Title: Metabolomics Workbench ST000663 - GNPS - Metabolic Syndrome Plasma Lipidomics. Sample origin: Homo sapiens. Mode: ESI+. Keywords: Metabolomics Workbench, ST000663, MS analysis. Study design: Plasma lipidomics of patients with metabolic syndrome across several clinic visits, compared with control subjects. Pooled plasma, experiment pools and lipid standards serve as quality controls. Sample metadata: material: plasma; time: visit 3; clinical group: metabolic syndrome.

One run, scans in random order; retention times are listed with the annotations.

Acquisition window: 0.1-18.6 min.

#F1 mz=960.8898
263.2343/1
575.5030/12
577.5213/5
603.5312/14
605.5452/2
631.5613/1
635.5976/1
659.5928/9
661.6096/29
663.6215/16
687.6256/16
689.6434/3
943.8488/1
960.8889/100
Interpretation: Lipid: TG 58:2 (C61H114O6, [M+NH4]+). Observed at 11.4 min.
Assigned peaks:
575.5030 C37H67O4+
577.5213 C37H69O4+
603.5312 C39H71O4+
659.5928 C43H79O4+
661.6096 C43H81O4+
687.6256 C45H83O4+
689.6434 C45H85O4+
960.8889 precursor

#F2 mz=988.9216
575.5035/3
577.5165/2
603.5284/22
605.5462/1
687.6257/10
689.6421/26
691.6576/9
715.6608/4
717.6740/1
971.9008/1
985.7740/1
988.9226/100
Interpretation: Lipid: TG 60:2 (C63H118O6, [M+NH4]+). Observed at 11.7 min.
Assigned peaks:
575.5035 C37H67O4+
577.5165 C37H69O4+
687.6257 C45H83O4+
689.6421 C45H85O4+
691.6576 C45H87O4+
715.6608 C47H87O4+
717.6740 C47H89O4+
971.9008 C63H119O6+ loss of NH3
988.9226 precursor

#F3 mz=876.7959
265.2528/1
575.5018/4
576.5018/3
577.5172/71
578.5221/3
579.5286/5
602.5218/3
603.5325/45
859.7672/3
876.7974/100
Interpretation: Lipid: TG 52:2 (C55H102O6, [M+NH4]+). Observed at 13.2 min.
Assigned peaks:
575.5018 C37H67O4+
576.5018 C36H66NO4+
577.5172 C37H69O4+
603.5325 C39H71O4+
876.7974 precursor

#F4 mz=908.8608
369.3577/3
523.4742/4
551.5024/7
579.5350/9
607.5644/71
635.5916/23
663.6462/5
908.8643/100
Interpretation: Lipid: TG 54:0 (C57H110O6, [M+NH4]+). Observed at 11.4 min.
Assigned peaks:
523.4742 C33H63O4+
551.5024 C35H67O4+
579.5350 C37H71O4+
607.5644 C39H75O4+
908.8643 precursor

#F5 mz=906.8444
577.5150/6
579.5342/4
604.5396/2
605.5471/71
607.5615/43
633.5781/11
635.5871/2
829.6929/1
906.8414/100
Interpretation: [M+NH4]+ of TG 54:1, C57H108O6 (rule-based lipid annotation). Only the total of carbons and double bonds is known. Observed at 11.1 min.
Assigned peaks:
577.5150 C37H69O4+
579.5342 C37H71O4+
605.5471 C39H73O4+
633.5781 C41H77O4+
906.8414 precursor

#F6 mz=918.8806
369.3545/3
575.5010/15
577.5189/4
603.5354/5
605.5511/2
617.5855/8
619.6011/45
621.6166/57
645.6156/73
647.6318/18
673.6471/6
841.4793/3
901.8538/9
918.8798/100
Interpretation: Best ion formula, uncertain: C59H116NO5+. Observed at 11.6 min.
Assigned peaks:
369.3545 C27H45+
577.5189 C37H69O4+
617.5855 C41H77O3+
619.6011 C41H79O3+
621.6166 C41H81O3+
645.6156 C43H81O3+
647.6318 C43H83O3+
673.6471 C45H85O3+
901.8538 C59H113O5+ loss of NH3
918.8798 precursor

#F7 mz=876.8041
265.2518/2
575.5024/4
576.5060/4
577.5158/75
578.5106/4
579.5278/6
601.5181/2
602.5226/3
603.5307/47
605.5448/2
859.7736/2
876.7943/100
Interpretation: Lipid TG 52:2 (C55H102O6, [M+NH4]+), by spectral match. Sum composition; the individual chains are not resolved. (triacylglycerol). Observed at 14.0 min.
Assigned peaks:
265.2518 C18H33O+
575.5024 C37H67O4+
577.5158 C37H69O4+
876.7943 precursor

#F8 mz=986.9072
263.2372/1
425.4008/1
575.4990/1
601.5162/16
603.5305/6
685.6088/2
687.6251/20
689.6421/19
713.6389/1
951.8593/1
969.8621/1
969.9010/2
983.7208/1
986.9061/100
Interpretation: triacylglycerol; TG 60:3; C63H116O6; [M+NH4]+. Only the total of carbons and double bonds is known. Observed at 11.4 min.
Assigned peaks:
601.5162 C39H69O4+
603.5305 C39H71O4+
685.6088 C45H81O4+
687.6251 C45H83O4+
689.6421 C45H85O4+
986.9061 precursor

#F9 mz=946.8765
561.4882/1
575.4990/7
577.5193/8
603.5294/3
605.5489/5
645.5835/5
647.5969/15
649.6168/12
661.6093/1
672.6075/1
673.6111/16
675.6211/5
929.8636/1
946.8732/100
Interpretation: The ion is C60H116NO6+. Likely class: Glycerolipids. Observed at 11.3 min.
Assigned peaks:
561.4882 C36H65O4+
577.5193 C37H69O4+
605.5489 C39H73O4+
645.5835 C42H77O4+
647.5969 C42H79O4+
649.6168 C42H81O4+
661.6093 C43H81O4+
673.6111 C44H81O4+
675.6211 C43H81NO4+•
946.8732 precursor

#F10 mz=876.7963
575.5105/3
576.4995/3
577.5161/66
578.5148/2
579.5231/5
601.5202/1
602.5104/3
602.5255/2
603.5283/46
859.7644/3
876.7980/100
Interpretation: C55H106NO6+; most likely C55H102O6 as [M+NH4]+. No structure assigned. Likely class: Glycerolipids. Observed at 11.8 min.
Assigned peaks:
576.4995 C36H66NO4+
577.5161 C37H69O4+
876.7980 precursor

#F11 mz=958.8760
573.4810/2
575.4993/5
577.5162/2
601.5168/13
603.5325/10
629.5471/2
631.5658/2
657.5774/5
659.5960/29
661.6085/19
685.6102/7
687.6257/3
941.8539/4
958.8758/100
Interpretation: [M+NH4]+ of TG 58:3, C61H112O6 (rule-based lipid annotation). Observed at 11.2 min.
Assigned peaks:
577.5162 C37H69O4+
601.5168 C39H69O4+
603.5325 C39H71O4+
629.5471 C41H73O4+
631.5658 C41H75O4+
657.5774 C43H77O4+
659.5960 C43H79O4+
661.6085 C43H81O4+
685.6102 C45H81O4+
687.6257 C45H83O4+
941.8539 C61H113O6+ loss of NH3
958.8758 precursor

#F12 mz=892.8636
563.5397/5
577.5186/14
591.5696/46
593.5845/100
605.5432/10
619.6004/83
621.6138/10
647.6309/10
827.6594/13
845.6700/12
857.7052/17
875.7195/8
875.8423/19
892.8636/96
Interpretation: Best ion formula, uncertain: C57H114NO5+. Observed at 11.5 min.
Assigned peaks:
563.5397 C37H71O3+
591.5696 C39H75O3+
593.5845 C39H77O3+
619.6004 C41H79O3+
621.6138 C41H81O3+
647.6309 C43H83O3+
875.8423 C57H111O5+ loss of NH3
892.8636 precursor

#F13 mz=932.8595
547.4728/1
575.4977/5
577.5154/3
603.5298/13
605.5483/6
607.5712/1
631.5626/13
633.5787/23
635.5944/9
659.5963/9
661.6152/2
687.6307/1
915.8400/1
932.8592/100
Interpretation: Level 3: TG 56:2 | C59H110O6 | [M+NH4]+. Observed at 11.2 min.
Assigned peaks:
547.4728 C35H63O4+
577.5154 C37H69O4+
605.5483 C39H73O4+
631.5626 C41H75O4+
633.5787 C41H77O4+
635.5944 C41H79O4+
659.5963 C43H79O4+
661.6152 C43H81O4+
915.8400 C59H111O6+ loss of NH3
932.8592 precursor

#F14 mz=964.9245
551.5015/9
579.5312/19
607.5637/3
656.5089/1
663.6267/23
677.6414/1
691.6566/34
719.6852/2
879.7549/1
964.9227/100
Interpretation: Level 3: TG 58:0 | C61H118O6 | [M+NH4]+. Sum composition; the individual chains are not resolved. Observed at 12.0 min.
Assigned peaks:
551.5015 C35H67O4+
579.5312 C37H71O4+
607.5637 C39H75O4+
663.6267 C43H83O4+
691.6566 C45H87O4+
964.9227 precursor

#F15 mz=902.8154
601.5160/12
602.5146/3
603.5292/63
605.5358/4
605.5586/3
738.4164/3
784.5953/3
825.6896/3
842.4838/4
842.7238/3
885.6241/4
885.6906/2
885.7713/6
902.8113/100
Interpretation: Lipid: TG 54:3 (C57H104O6, [M+NH4]+). Observed at 16.6 min.
Assigned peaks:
601.5160 C39H69O4+
602.5146 C38H68NO4+
902.8113 precursor

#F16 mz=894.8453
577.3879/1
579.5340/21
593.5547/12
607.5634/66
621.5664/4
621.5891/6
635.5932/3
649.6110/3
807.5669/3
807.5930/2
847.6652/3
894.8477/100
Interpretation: triacylglycerol; TG 53:0; C56H108O6; [M+NH4]+. Observed at 11.2 min.
Assigned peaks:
579.5340 C37H71O4+
593.5547 C38H73O4+
607.5634 C39H75O4+
635.5932 C41H79O4+
649.6110 C42H81O4+
894.8477 precursor

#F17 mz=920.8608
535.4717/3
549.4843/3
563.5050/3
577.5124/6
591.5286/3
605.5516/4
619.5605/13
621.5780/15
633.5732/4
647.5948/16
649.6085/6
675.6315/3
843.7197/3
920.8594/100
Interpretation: The ion is C58H114NO6+. Likely class: Glycerolipids. Observed at 11.2 min.
Assigned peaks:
535.4717 C34H63O4+
549.4843 C35H65O4+
563.5050 C36H67O4+
605.5516 C39H73O4+
621.5780 C40H77O4+
633.5732 C40H75NO4+•
647.5948 C42H79O4+
649.6085 C42H81O4+
675.6315 C44H83O4+
920.8594 precursor

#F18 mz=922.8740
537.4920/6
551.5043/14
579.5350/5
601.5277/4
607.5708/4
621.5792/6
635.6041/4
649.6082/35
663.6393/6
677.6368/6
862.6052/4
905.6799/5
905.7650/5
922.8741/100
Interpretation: Lipid: TG 55:0 (C58H112O6, [M+NH4]+). Only the total of carbons and double bonds is known. Observed at 11.5 min.
Assigned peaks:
551.5043 C35H67O4+
579.5350 C37H71O4+
621.5792 C40H77O4+
922.8741 precursor

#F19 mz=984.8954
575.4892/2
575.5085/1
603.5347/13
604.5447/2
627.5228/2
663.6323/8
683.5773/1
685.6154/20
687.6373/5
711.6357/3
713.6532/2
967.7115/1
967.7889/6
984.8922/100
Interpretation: The ion is C63H118NO6+. Likely class: Glycerolipids. Observed at 11.4 min.
Assigned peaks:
603.5347 C39H71O4+
685.6154 C45H81O4+
984.8922 precursor

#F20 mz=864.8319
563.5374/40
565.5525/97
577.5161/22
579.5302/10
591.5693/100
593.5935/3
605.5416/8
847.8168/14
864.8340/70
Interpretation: Best ion formula, uncertain: C55H110NO5+. Observed at 11.3 min.
Assigned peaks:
563.5374 C37H71O3+
565.5525 C37H73O3+
591.5693 C39H75O3+
847.8168 C55H107O5+ loss of NH3
864.8340 precursor

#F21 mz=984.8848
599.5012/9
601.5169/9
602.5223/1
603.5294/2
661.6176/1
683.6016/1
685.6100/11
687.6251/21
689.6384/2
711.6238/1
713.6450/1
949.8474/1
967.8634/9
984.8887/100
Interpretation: C63H118NO6+; most likely C63H114O6 as [M+NH4]+. No structure assigned. Likely class: Glycerolipids. Observed at 11.2 min.
Assigned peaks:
599.5012 C39H67O4+
601.5169 C39H69O4+
661.6176 C43H81O4+
683.6016 C45H79O4+
685.6100 C45H81O4+
687.6251 C45H83O4+
711.6238 C47H83O4+
967.8634 C63H115O6+ loss of NH3
984.8887 precursor

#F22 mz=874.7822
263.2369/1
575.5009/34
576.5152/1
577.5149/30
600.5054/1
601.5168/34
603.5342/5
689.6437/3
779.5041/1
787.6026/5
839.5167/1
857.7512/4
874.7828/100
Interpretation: [M+NH4]+ of TG 52:3, C55H100O6 (rule-based lipid annotation). Only the total of carbons and double bonds is known. Observed at 13.0 min.
Assigned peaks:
575.5009 C37H67O4+
601.5168 C39H69O4+
603.5342 C39H71O4+
689.6437 C45H85O4+
874.7828 precursor

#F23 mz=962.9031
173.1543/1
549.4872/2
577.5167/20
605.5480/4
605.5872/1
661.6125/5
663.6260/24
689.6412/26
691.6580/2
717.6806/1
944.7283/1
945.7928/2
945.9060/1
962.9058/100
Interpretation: [M+NH4]+ of TG 58:1, C61H116O6 (rule-based lipid annotation). Observed at 11.7 min.
Assigned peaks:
549.4872 C35H65O4+
577.5167 C37H69O4+
605.5480 C39H73O4+
661.6125 C43H81O4+
663.6260 C43H83O4+
689.6412 C45H85O4+
691.6580 C45H87O4+
962.9058 precursor

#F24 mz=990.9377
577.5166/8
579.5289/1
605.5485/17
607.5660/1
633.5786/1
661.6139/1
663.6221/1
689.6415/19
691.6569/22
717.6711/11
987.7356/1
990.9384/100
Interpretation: Lipid: TG 60:1 (C63H120O6, [M+NH4]+). Sum composition; the individual chains are not resolved. Observed at 11.9 min.
Assigned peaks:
577.5166 C37H69O4+
605.5485 C39H73O4+
689.6415 C45H85O4+
691.6569 C45H87O4+
717.6711 C47H89O4+
990.9384 precursor

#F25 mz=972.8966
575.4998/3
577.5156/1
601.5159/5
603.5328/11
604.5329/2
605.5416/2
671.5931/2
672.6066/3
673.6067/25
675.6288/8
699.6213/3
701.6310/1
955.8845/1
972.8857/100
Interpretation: Level 3: TG 59:3 | C62H114O6 | [M+NH4]+. Observed at 11.3 min.
Assigned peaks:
575.4998 C37H67O4+
577.5156 C37H69O4+
601.5159 C39H69O4+
603.5328 C39H71O4+
604.5329 C38H70NO4+
671.5931 C44H79O4+
672.6066 C44H80O4+•
675.6288 C44H83O4+
699.6213 C45H81NO4+•
972.8857 precursor

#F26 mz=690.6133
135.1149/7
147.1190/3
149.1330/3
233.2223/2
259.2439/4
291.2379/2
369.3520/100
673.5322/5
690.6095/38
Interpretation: cholesteryl ester; CE 20:4; C47H76O2; [M+NH4]+. Double-bond position and branching are not determined. Observed at 11.2 min.
Assigned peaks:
259.2439 C19H31+
369.3520 C27H45+

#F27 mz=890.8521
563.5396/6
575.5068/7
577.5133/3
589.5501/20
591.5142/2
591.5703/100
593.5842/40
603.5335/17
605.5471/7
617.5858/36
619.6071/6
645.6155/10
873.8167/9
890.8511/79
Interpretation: Best ion formula, uncertain: C57H112NO5+. Observed at 11.3 min.
Assigned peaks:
563.5396 C37H71O3+
591.5703 C39H75O3+
593.5842 C39H77O3+
605.5471 C39H73O4+
617.5858 C41H77O3+
619.6071 C41H79O3+
645.6155 C43H81O3+
890.8511 precursor

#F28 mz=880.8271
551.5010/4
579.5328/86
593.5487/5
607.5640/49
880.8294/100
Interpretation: C55H110NO6+; most likely C55H106O6 as [M+NH4]+. No structure assigned. Likely class: Glycerolipids. Observed at 11.1 min.
Assigned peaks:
551.5010 C35H67O4+
579.5328 C37H71O4+
593.5487 C38H73O4+
607.5640 C39H75O4+
880.8294 precursor
